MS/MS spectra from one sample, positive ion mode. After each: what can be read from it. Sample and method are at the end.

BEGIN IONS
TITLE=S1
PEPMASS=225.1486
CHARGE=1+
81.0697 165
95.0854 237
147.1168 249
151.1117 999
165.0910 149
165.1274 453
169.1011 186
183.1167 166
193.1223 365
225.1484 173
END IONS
C13H21O3+; most likely C13H20O3 as [M+H]+. No structure assigned. Observed at 521 s.
Peak formulas, by exact mass: 225.1484 C13H21O3+ (precursor); 193.1223 C12H17O2+; 165.1274 C11H17O+; 165.0910 C10H13O2+; 151.1117 C10H15O+; 147.1168 C11H15+; 95.0854 C7H11+; 81.0697 C6H9+

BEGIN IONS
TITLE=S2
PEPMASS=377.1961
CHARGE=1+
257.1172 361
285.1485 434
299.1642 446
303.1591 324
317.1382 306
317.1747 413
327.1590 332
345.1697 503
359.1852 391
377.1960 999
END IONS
C21H29O6+; most likely C21H28O6 as [M+H]+. No structure assigned. Observed at 536 s.
Peak formulas, by exact mass: 377.1960 C21H29O6+ (precursor); 359.1852 C21H27O5+; 345.1697 C20H25O5+; 327.1590 C20H23O4+; 317.1747 C19H25O4+; 317.1382 C18H21O5+; 303.1591 C18H23O4+; 299.1642 C19H23O3+; 285.1485 C18H21O3+; 257.1172 C16H17O3+

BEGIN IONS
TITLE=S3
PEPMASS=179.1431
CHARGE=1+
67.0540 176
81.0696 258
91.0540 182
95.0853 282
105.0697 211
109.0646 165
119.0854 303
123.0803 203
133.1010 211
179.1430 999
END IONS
Composition C12H19O+; not identified further. Observed at 536 s.
Peak formulas, by exact mass: 179.1430 C12H19O+ (precursor); 133.1010 C10H13+; 123.0803 C8H11O+; 119.0854 C9H11+; 109.0646 C7H9O+; 105.0697 C8H9+; 95.0853 C7H11+; 91.0540 C7H7+; 81.0696 C6H9+; 67.0540 C5H7+

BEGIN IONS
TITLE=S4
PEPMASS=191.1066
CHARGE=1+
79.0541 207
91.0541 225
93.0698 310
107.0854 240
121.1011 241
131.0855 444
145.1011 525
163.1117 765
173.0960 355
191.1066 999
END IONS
Composition C12H15O2+; not identified further. Observed at 524 s.
Peak formulas, by exact mass: 191.1066 C12H15O2+ (precursor); 173.0960 C12H13O+; 163.1117 C11H15O+; 145.1011 C11H13+; 131.0855 C10H11+; 121.1011 C9H13+; 107.0854 C8H11+; 93.0698 C7H9+; 91.0541 C7H7+; 79.0541 C6H7+

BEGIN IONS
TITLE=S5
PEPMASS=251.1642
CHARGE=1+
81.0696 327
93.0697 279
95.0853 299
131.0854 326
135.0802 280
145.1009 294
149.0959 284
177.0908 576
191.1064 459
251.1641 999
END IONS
Composition C15H23O3+; not identified further. Observed at 522 s.
Peak formulas, by exact mass: 251.1641 C15H23O3+ (precursor); 191.1064 C12H15O2+; 177.0908 C11H13O2+; 149.0959 C10H13O+; 145.1009 C11H13+; 135.0802 C9H11O+; 131.0854 C10H11+; 95.0853 C7H11+; 93.0697 C7H9+; 81.0696 C6H9+

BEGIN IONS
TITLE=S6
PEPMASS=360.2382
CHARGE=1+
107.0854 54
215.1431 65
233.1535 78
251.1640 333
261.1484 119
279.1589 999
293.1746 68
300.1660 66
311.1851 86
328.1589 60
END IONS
C18H34NO6+; most likely C18H30O6 as [M+NH4]+. No structure assigned. Observed at 536 s.
Peak formulas, by exact mass: 311.1851 C17H27O5+; 293.1746 C17H25O4+; 279.1589 C16H23O4+; 261.1484 C16H21O3+; 251.1640 C15H23O3+; 233.1535 C15H21O2+; 215.1431 C15H19O+; 107.0854 C8H11+

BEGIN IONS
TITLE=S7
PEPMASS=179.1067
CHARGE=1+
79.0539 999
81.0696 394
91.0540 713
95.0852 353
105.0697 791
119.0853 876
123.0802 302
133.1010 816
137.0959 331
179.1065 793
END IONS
Composition C11H15O2+; not identified further. Observed at 521 s.
Peak formulas, by exact mass: 179.1065 C11H15O2+ (precursor); 137.0959 C9H13O+; 133.1010 C10H13+; 123.0802 C8H11O+; 119.0853 C9H11+; 105.0697 C8H9+; 95.0852 C7H11+; 91.0540 C7H7+; 81.0696 C6H9+; 79.0539 C6H7+

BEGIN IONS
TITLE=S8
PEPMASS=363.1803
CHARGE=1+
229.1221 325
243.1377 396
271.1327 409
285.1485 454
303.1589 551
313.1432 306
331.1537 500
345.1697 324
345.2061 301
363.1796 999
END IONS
C20H27O6+; most likely C20H26O6 as [M+H]+. No structure assigned. Observed at 528 s.
Peak formulas, by exact mass: 363.1796 C20H27O6+ (precursor); 345.1697 C20H25O5+; 331.1537 C19H23O5+; 313.1432 C19H21O4+; 303.1589 C18H23O4+; 285.1485 C18H21O3+; 271.1327 C17H19O3+; 243.1377 C16H19O2+; 229.1221 C15H17O2+

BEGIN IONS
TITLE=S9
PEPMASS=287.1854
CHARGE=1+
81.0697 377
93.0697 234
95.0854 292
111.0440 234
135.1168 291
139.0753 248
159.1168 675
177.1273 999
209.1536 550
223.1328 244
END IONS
C15H27O5+; most likely C15H26O5 as [M+H]+. No structure assigned. Observed at 532 s.
Peak formulas, by exact mass: 223.1328 C13H19O3+; 209.1536 C13H21O2+; 177.1273 C12H17O+; 159.1168 C12H15+; 139.0753 C8H11O2+; 135.1168 C10H15+; 111.0440 C6H7O2+; 95.0854 C7H11+; 93.0697 C7H9+; 81.0697 C6H9+

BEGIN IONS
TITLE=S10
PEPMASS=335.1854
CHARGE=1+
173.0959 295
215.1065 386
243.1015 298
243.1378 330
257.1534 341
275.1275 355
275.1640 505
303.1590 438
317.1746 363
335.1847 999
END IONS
Composition C19H27O5+; not identified further. Observed at 535 s.
Peak formulas, by exact mass: 335.1847 C19H27O5+ (precursor); 317.1746 C19H25O4+; 303.1590 C18H23O4+; 275.1640 C17H23O3+; 275.1275 C16H19O4+; 257.1534 C17H21O2+; 243.1378 C16H19O2+; 215.1065 C14H15O2+; 173.0959 C12H13O+

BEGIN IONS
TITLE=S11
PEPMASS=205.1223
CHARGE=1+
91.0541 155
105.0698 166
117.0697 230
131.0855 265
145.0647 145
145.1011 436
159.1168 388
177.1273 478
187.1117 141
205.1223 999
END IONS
Composition C13H17O2+; not identified further. Observed at 529 s.
Peak formulas, by exact mass: 205.1223 C13H17O2+ (precursor); 187.1117 C13H15O+; 177.1273 C12H17O+; 159.1168 C12H15+; 145.1011 C11H13+; 145.0647 C10H9O+; 131.0855 C10H11+; 117.0697 C9H9+; 105.0698 C8H9+; 91.0541 C7H7+

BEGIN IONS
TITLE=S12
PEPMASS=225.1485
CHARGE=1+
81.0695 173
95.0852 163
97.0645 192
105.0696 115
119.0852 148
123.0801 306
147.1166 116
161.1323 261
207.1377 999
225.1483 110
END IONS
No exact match. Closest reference: FA 18:2;O3 ([M+H-2H2O]+ 293.2111), shifted by -68.0626 (-C5H8). (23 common, 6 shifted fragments) Ion formula C13H21O3+. Treat the relationship as a lead only. Observed at 531 s.
Peak formulas, by exact mass: 225.1483 C13H21O3+ (precursor); 207.1377 C13H19O2+; 161.1323 C12H17+; 147.1166 C11H15+; 123.0801 C8H11O+; 119.0852 C9H11+; 105.0696 C8H9+; 97.0645 C6H9O+; 95.0852 C7H11+; 81.0695 C6H9+

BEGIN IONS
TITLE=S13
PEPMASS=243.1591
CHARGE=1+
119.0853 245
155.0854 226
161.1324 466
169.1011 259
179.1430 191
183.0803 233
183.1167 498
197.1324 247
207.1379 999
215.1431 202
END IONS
Composition C13H23O4+; not identified further. Observed at 531 s.
Peak formulas, by exact mass: 207.1379 C13H19O2+; 179.1430 C12H19O+; 161.1324 C12H17+; 155.0854 C12H11+; 119.0853 C9H11+

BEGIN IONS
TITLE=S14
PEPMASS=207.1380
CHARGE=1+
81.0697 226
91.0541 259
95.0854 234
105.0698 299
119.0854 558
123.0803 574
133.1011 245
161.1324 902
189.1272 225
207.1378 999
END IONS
Composition C13H19O2+; not identified further. Observed at 530 s.
Peak formulas, by exact mass: 207.1378 C13H19O2+ (precursor); 189.1272 C13H17O+; 161.1324 C12H17+; 133.1011 C10H13+; 123.0803 C8H11O+; 119.0854 C9H11+; 105.0698 C8H9+; 95.0854 C7H11+; 91.0541 C7H7+; 81.0697 C6H9+

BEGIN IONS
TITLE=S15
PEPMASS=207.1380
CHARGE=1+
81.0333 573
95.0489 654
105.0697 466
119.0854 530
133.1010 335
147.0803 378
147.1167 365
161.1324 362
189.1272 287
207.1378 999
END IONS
Composition C13H19O2+; not identified further. Observed at 524 s.
Peak formulas, by exact mass: 207.1378 C13H19O2+ (precursor); 189.1272 C13H17O+; 161.1324 C12H17+; 147.1167 C11H15+; 147.0803 C10H11O+; 133.1010 C10H13+; 119.0854 C9H11+; 105.0697 C8H9+; 95.0489 C6H7O+; 81.0333 C5H5O+

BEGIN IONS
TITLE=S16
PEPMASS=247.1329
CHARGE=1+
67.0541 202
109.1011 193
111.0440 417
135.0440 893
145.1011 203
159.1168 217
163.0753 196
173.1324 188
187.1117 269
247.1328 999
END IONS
Composition C15H19O3+; not identified further. Observed at 526 s.
Peak formulas, by exact mass: 247.1328 C15H19O3+ (precursor); 187.1117 C13H15O+; 173.1324 C13H17+; 163.0753 C10H11O2+; 159.1168 C12H15+; 145.1011 C11H13+; 135.0440 C8H7O2+; 111.0440 C6H7O2+; 109.1011 C8H13+; 67.0541 C5H7+

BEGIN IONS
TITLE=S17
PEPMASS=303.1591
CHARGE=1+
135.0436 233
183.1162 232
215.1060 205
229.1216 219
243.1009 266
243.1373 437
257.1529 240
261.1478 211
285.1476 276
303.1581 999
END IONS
Composition C18H23O4+; not identified further. Observed at 529 s.
Peak formulas, by exact mass: 303.1581 C18H23O4+ (precursor); 285.1476 C18H21O3+; 261.1478 C16H21O3+; 257.1529 C17H21O2+; 243.1373 C16H19O2+; 243.1009 C15H15O3+; 229.1216 C15H17O2+; 215.1060 C14H15O2+; 183.1162 C14H15+; 135.0436 C8H7O2+

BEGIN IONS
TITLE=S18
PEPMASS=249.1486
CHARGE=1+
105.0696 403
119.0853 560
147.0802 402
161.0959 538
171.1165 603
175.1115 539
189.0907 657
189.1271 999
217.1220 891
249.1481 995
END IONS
Composition C15H21O3+; not identified further. Observed at 526 s.
Peak formulas, by exact mass: 249.1481 C15H21O3+ (precursor); 217.1220 C14H17O2+; 189.1271 C13H17O+; 189.0907 C12H13O2+; 175.1115 C12H15O+; 171.1165 C13H15+; 161.0959 C11H13O+; 147.0802 C10H11O+; 119.0853 C9H11+; 105.0696 C8H9+

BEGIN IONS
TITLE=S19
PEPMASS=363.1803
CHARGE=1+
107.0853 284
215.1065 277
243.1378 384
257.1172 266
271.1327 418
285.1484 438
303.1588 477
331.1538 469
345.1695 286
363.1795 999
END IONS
C20H27O6+; most likely C20H26O6 as [M+H]+. No structure assigned. Observed at 536 s.
Peak formulas, by exact mass: 363.1795 C20H27O6+ (precursor); 345.1695 C20H25O5+; 331.1538 C19H23O5+; 303.1588 C18H23O4+; 285.1484 C18H21O3+; 271.1327 C17H19O3+; 257.1172 C16H17O3+; 243.1378 C16H19O2+; 215.1065 C14H15O2+; 107.0853 C8H11+

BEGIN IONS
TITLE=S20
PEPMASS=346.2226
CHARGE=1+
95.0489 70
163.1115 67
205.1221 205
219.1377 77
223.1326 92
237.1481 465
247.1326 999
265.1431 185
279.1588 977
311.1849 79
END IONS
C17H32NO6+; most likely C17H28O6 as [M+NH4]+. No structure assigned. Observed at 526 s.
Peak formulas, by exact mass: 311.1849 C17H27O5+; 279.1588 C16H23O4+; 265.1431 C15H21O4+; 247.1326 C15H19O3+; 237.1481 C14H21O3+; 219.1377 C14H19O2+; 163.1115 C11H15O+; 95.0489 C6H7O+

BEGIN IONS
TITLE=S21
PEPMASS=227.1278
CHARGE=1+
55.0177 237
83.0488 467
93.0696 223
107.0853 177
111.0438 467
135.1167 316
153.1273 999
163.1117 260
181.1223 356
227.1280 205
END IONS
Composition C12H19O4+; not identified further. Observed at 525 s.
Peak formulas, by exact mass: 227.1280 C12H19O4+ (precursor); 181.1223 C11H17O2+; 163.1117 C11H15O+; 153.1273 C10H17O+; 135.1167 C10H15+; 111.0438 C6H7O2+; 107.0853 C8H11+; 93.0696 C7H9+; 83.0488 C5H7O+; 55.0177 C3H3O+

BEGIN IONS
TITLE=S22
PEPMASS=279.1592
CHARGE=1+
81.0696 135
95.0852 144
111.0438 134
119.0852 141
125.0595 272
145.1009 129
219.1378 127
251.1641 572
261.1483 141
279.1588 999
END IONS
Composition C16H23O4+; not identified further. Observed at 535 s.
Peak formulas, by exact mass: 279.1588 C16H23O4+ (precursor); 261.1483 C16H21O3+; 251.1641 C15H23O3+; 219.1378 C14H19O2+; 145.1009 C11H13+; 125.0595 C7H9O2+; 119.0852 C9H11+; 111.0438 C6H7O2+; 95.0852 C7H11+; 81.0696 C6H9+

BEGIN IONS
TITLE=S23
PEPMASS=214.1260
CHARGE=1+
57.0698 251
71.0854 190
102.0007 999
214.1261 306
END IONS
Best structure, with high confidence: Octhilinone, CCCCCCCCn1sccc1=O (C11H19NOS, [M+H]+). Observed at 533 s.
Candidates for C11H19NOS [M+H]+, with the chance of each: Octhilinone, CCCCCCCCn1sccc1=O 0.97; something else 0.03
Peak formulas, by exact mass: 214.1261 C11H20NOS+ (precursor); 102.0007 C3H4NOS+; 71.0854 C5H11+; 57.0698 C4H9+

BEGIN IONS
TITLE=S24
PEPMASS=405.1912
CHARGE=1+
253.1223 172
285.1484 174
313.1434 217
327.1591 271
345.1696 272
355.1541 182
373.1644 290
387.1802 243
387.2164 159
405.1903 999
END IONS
C22H29O7+; most likely C22H28O7 as [M+H]+. No structure assigned. Observed at 521 s.
Peak formulas, by exact mass: 405.1903 C22H29O7+ (precursor); 387.1802 C22H27O6+; 373.1644 C21H25O6+; 355.1541 C21H23O5+; 345.1696 C20H25O5+; 327.1591 C20H23O4+; 313.1434 C19H21O4+; 285.1484 C18H21O3+; 253.1223 C17H17O2+

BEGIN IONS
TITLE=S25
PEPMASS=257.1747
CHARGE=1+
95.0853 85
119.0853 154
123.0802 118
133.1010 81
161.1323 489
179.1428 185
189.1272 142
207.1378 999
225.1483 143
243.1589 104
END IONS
C14H25O4+; most likely C14H24O4 as [M+H]+. No structure assigned. Observed at 530 s.
Peak formulas, by exact mass: 243.1589 C13H23O4+; 225.1483 C13H21O3+; 207.1378 C13H19O2+; 189.1272 C13H17O+; 179.1428 C12H19O+; 161.1323 C12H17+; 133.1010 C10H13+; 123.0802 C8H11O+; 119.0853 C9H11+; 95.0853 C7H11+

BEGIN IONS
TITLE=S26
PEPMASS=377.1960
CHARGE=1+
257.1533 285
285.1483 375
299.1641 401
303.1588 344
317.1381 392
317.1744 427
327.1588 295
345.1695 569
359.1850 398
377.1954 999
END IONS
C21H29O6+; most likely C21H28O6 as [M+H]+. No structure assigned. Observed at 527 s.
Peak formulas, by exact mass: 377.1954 C21H29O6+ (precursor); 359.1850 C21H27O5+; 345.1695 C20H25O5+; 327.1588 C20H23O4+; 317.1744 C19H25O4+; 317.1381 C18H21O5+; 303.1588 C18H23O4+; 299.1641 C19H23O3+; 285.1483 C18H21O3+; 257.1533 C17H21O2+

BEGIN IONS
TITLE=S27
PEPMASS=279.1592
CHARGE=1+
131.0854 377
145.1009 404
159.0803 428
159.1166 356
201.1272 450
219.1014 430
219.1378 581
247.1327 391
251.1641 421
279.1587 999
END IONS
Composition C16H23O4+; not identified further. Observed at 523 s.
Peak formulas, by exact mass: 279.1587 C16H23O4+ (precursor); 251.1641 C15H23O3+; 247.1327 C15H19O3+; 219.1378 C14H19O2+; 219.1014 C13H15O3+; 201.1272 C14H17O+; 159.1166 C12H15+; 159.0803 C11H11O+; 145.1009 C11H13+; 131.0854 C10H11+

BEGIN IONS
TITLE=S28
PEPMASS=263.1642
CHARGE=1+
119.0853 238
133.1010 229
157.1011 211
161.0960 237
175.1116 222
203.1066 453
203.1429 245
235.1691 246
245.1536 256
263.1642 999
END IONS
Composition C16H23O3+; not identified further. Observed at 527 s.
Peak formulas, by exact mass: 263.1642 C16H23O3+ (precursor); 245.1536 C16H21O2+; 235.1691 C15H23O2+; 203.1429 C14H19O+; 203.1066 C13H15O2+; 175.1116 C12H15O+; 161.0960 C11H13O+; 157.1011 C12H13+; 133.1010 C10H13+; 119.0853 C9H11+

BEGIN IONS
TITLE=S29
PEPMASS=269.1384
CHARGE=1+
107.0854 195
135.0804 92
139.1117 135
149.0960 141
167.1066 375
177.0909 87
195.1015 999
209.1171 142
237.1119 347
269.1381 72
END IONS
Composition C14H21O5+; not identified further. Observed at 523 s.
Peak formulas, by exact mass: 269.1381 C14H21O5+ (precursor); 237.1119 C13H17O4+; 209.1171 C12H17O3+; 195.1015 C11H15O3+; 177.0909 C11H13O2+; 167.1066 C10H15O2+; 149.0960 C10H13O+; 139.1117 C9H15O+; 135.0804 C9H11O+; 107.0854 C8H11+

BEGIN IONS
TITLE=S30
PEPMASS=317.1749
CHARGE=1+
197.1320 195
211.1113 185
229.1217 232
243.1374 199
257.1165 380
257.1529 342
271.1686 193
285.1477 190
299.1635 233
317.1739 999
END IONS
Composition C19H25O4+; not identified further. Observed at 536 s.
Peak formulas, by exact mass: 317.1739 C19H25O4+ (precursor); 299.1635 C19H23O3+; 285.1477 C18H21O3+; 271.1686 C18H23O2+; 257.1529 C17H21O2+; 257.1165 C16H17O3+; 243.1374 C16H19O2+; 229.1217 C15H17O2+; 211.1113 C15H15O+; 197.1320 C15H17+

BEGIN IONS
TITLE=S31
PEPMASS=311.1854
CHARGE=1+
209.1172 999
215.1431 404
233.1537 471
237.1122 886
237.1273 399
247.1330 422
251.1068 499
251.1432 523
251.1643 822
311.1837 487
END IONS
Composition C17H27O5+; not identified further. Observed at 528 s.
Peak formulas, by exact mass: 311.1837 C17H27O5+ (precursor); 251.1643 C15H23O3+; 247.1330 C15H19O3+; 237.1122 C13H17O4+; 233.1537 C15H21O2+; 215.1431 C15H19O+; 209.1172 C12H17O3+

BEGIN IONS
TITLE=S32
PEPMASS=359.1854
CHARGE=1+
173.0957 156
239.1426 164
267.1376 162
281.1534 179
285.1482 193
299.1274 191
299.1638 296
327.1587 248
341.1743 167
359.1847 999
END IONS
Composition C21H27O5+; not identified further. Observed at 537 s.
Peak formulas, by exact mass: 359.1847 C21H27O5+ (precursor); 341.1743 C21H25O4+; 327.1587 C20H23O4+; 299.1638 C19H23O3+; 299.1274 C18H19O4+; 285.1482 C18H21O3+; 281.1534 C19H21O2+; 267.1376 C18H19O2+; 239.1426 C17H19O+; 173.0957 C12H13O+

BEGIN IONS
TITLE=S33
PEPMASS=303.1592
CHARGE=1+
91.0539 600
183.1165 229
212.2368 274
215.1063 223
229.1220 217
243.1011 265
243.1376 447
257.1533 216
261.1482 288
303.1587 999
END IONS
Composition C18H23O4+; not identified further. Observed at 522 s.
Peak formulas, by exact mass: 303.1587 C18H23O4+ (precursor); 261.1482 C16H21O3+; 257.1533 C17H21O2+; 243.1376 C16H19O2+; 243.1011 C15H15O3+; 229.1220 C15H17O2+; 215.1063 C14H15O2+; 183.1165 C14H15+; 91.0539 C7H7+

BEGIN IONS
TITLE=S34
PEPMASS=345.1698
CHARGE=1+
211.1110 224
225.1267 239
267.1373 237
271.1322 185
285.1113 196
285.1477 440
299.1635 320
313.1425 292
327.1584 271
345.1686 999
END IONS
Composition C20H25O5+; not identified further. Observed at 524 s.
Peak formulas, by exact mass: 345.1686 C20H25O5+ (precursor); 327.1584 C20H23O4+; 313.1425 C19H21O4+; 299.1635 C19H23O3+; 285.1477 C18H21O3+; 285.1113 C17H17O4+; 271.1322 C17H19O3+; 267.1373 C18H19O2+; 225.1267 C16H17O+; 211.1110 C15H15O+

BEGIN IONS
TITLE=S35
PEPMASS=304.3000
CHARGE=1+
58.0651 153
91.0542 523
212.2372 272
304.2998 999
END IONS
[M]+ of C21H38N: Benzododecinium, CCCCCCCCCCCC[N+](C)(C)Cc1ccccc1, or an isomer much like it. Observed at 521 s.
Candidates for C21H38N [M]+, with the chance of each: Benzododecinium, CCCCCCCCCCCC[N+](C)(C)Cc1ccccc1 0.97; something else 0.03
Peak formulas, by exact mass: 304.2998 C21H38N+ (precursor); 212.2372 C14H30N+; 91.0542 C7H7+; 58.0651 C3H8N+

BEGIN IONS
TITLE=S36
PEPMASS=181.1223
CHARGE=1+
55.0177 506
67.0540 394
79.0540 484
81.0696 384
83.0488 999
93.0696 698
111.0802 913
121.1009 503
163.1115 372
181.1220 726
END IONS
Composition C11H17O2+; not identified further. Observed at 525 s.
Peak formulas, by exact mass: 181.1220 C11H17O2+ (precursor); 163.1115 C11H15O+; 121.1009 C9H13+; 111.0802 C7H11O+; 93.0696 C7H9+; 83.0488 C5H7O+; 81.0696 C6H9+; 79.0540 C6H7+; 67.0540 C5H7+; 55.0177 C3H3O+

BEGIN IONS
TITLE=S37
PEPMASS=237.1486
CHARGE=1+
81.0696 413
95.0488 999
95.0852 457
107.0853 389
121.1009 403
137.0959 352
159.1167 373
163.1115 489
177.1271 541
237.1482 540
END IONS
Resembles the [M+H-H2O]+ spectrum of FA 18:3;O2 (m/z 293.2111); the precursor differs by -C4H8. (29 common, 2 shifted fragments) That gives C14H21O3+. The scaffold is a hypothesis. Observed at 527 s.
Peak formulas, by exact mass: 237.1482 C14H21O3+ (precursor); 177.1271 C12H17O+; 163.1115 C11H15O+; 159.1167 C12H15+; 137.0959 C9H13O+; 121.1009 C9H13+; 107.0853 C8H11+; 95.0852 C7H11+; 95.0488 C6H7O+; 81.0696 C6H9+

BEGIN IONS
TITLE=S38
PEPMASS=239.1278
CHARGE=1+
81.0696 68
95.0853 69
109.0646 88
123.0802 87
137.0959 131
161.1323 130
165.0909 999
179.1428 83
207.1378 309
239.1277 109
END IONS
C13H19O4+; most likely C13H18O4 as [M+H]+. No structure assigned. Observed at 528 s.
Peak formulas, by exact mass: 239.1277 C13H19O4+ (precursor); 165.0909 C10H13O2+; 161.1323 C12H17+; 137.0959 C9H13O+; 123.0802 C8H11O+; 109.0646 C7H9O+; 95.0853 C7H11+; 81.0696 C6H9+

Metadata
MS platform: Orbitrap Fusion Lumos
Method: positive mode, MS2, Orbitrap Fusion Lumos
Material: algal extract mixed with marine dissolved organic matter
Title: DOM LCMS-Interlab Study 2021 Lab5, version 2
